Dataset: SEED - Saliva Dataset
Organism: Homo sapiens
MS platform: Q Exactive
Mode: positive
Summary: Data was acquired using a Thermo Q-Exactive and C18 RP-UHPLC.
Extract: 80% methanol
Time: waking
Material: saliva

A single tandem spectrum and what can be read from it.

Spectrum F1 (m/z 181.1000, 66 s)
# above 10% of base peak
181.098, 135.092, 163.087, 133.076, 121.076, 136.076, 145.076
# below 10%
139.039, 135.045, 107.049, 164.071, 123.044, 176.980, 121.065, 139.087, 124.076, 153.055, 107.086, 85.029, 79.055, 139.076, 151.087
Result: The ion is C9H13N2O2+.
Annotated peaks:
  79.055 = C6H7+
  85.029 = C4H5O2+
  107.049 = C7H7O+
  107.086 = C8H11+
  121.065 = C8H9O+
  121.076 = C7H9N2+
  123.044 = C7H7O2+
  124.076 = C7H10NO+
  133.076 = C8H9N2+
  135.045 = C8H7O2+
  135.092 = C8H11N2+
  136.076 = C8H10NO+
  139.076 = C8H11O2+
  139.087 = C7H11N2O+
  145.076 = C9H9N2+
  163.087 = C9H11N2O+
  164.071 = C9H10NO2+
  181.098 = precursor
